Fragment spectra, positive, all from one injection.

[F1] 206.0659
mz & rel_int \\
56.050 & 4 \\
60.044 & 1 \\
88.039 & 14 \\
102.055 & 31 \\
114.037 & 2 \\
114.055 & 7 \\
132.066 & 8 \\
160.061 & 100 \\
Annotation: Main product ions: 160.061 C6H10NO4+, 132.066 C5H10NO3+, 114.055 C5H8NO2+, 102.055 C4H8NO2+, 88.039 C3H6NO2+. Ion C7H12NO6+, likely [M+H]+ of C7H11NO6; structure open. Class: Carboxylic acids and derivatives. (p = 0.97). tR 10.0 min.
Candidates for C7H11NO6 [M+H]+, with the chance of each: 2-[bis(carboxymethyl)amino]propanoic acid, CC(C(=O)O)N(CC(=O)O)CC(=O)O (0.21); N-(2-Carboxyethyl)iminodiacetic acid, O=C(O)CCN(CC(=O)O)CC(=O)O (0.10); none of these (0.69)

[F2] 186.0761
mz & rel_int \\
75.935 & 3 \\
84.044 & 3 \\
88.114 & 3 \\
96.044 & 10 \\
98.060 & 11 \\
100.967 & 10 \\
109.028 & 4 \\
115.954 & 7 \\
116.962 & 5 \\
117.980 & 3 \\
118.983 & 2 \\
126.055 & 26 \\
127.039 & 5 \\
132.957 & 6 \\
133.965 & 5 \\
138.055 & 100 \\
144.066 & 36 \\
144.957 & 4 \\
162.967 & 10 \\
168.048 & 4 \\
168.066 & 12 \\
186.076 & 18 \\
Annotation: Fragments: 144.066 C6H10NO3+, 138.055 C7H8NO2+. The ion is C8H12NO4+. Class: Organooxygen compounds. (p = 1.00). tR 9.9 min.

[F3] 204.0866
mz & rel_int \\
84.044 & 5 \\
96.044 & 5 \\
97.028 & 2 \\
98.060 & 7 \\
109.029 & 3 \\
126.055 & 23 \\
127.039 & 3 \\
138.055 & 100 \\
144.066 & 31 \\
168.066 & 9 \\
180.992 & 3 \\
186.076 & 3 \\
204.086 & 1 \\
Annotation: Fragments: 168.066 C8H10NO3+, 144.066 C6H10NO3+, 138.055 C7H8NO2+, 126.055 C6H8NO2+. The ion is C8H14NO5+. Class: Organooxygen compounds. (p = 1.00). tR 9.9 min.

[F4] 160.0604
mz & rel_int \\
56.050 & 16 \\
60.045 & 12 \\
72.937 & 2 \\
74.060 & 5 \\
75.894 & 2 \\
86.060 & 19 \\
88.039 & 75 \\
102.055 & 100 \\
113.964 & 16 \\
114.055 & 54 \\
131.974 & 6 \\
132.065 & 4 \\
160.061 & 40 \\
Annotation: Peaks explained: 114.055 C5H8NO2+, 102.055 C4H8NO2+, 88.039 C3H6NO2+, 86.060 C4H8NO+. The ion is C6H10NO4+. (p = 0.99) May be an in-source fragment of F1. tR 10.0 min.

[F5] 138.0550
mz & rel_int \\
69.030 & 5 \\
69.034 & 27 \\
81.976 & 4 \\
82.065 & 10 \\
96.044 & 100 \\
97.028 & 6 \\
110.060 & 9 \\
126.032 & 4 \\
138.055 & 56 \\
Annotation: Assigned ions: 110.060 C6H8NO+, 97.028 C5H5O2+, 96.044 C5H6NO+, 82.065 C5H8N+, 69.034 C4H5O+. The ion is C7H8NO2+. Possibly formed in the source. (p = 1.00). tR 9.9 min.

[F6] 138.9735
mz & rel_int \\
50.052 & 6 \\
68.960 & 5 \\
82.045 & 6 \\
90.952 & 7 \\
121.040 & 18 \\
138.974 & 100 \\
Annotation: Not annotated. tR 10.6 min.

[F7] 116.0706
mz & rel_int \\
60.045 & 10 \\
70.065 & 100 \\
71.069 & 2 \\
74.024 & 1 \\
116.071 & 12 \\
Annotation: Assigned ions: 70.065 C4H8N+, 60.045 C2H6NO+. Ion C5H10NO2+, likely [M+H]+ of C5H9NO2; structure open. Class: Carboxylic acids and derivatives. (p = 0.94). tR 9.8 min.
Candidates for C5H9NO2 [M+H]+, with the chance of each: Proline, O=C(O)C1CCCN1 (0.18); Allylglycine, C=CCC(N)C(=O)O (0.10); 3-amino-4,4-dimethyloxetan-2-one, CC1(C)OC(=O)C1N (0.04); none of these (0.68)

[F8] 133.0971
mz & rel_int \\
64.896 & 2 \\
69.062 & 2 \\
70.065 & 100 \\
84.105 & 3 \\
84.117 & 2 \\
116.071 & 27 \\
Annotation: Assigned ions: 116.071 C5H10NO2+, 70.065 C4H8N+. The ion is C5H13N2O2+. Class: Carboxylic acids and derivatives. (p = 1.00). tR 9.8 min.

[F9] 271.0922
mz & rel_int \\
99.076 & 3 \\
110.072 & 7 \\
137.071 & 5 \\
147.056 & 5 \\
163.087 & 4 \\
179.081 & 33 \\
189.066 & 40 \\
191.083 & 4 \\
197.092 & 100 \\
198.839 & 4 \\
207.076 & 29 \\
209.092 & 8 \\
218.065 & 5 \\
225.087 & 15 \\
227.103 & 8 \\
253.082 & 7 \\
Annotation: Peaks explained: 197.092 C9H13N2O3+, 189.066 C10H9N2O2+. Ion C11H15N2O6+, likely [M+H]+ of C11H14N2O6; structure open. (p = 0.88). tR 10.0 min.

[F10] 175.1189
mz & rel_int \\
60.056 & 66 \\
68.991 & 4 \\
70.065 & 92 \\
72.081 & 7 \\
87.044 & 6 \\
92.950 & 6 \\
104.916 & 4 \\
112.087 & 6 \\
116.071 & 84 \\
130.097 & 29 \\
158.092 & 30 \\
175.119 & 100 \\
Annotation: Fragment formulas: 158.092 C6H12N3O2+, 130.097 C5H12N3O+, 116.071 C5H10NO2+, 112.087 C5H10N3+, 72.081 C4H10N+, 70.065 C4H8N+. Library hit: Arginine; C6H14N4O2; [M+H]+; N=C(N)NCCCC(N)C(=O)O. Compound class: Carboxylic acids and derivatives. tR 10.2 min.

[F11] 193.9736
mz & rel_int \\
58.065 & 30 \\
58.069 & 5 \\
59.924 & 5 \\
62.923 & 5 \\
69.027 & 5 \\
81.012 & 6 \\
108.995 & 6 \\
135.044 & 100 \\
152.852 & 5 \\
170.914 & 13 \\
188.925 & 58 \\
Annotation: Unassigned. tR 10.2 min.

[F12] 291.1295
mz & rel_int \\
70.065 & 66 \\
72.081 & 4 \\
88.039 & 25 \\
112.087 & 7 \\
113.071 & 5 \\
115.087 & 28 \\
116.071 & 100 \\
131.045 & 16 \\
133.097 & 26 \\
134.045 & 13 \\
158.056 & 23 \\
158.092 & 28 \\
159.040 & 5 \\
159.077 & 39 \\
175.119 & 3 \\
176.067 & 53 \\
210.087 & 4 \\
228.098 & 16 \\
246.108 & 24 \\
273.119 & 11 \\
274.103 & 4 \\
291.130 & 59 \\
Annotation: Fragments: 116.071 C5H10NO2+, 70.065 C4H8N+. C10H18N4O6, seen as [M+H]+. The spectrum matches Argininosuccinic acid, N=C(NCCCC(N)C(=O)O)NC(CC(=O)O)C(=O)O (MSI level 2). Class: Carboxylic acids and derivatives. tR 9.8 min.

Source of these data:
Sample origin: Komagataella phaffii
MS platform: Q Exactive HF
Method: HILIC BEH Amide, positive mode, Q Exactive HF, ddMS2
Study: Komagataella phaffii metabolites BEH Amide 10mM HCOONH4 17min
Keywords: yeast, HILIC, metabolites
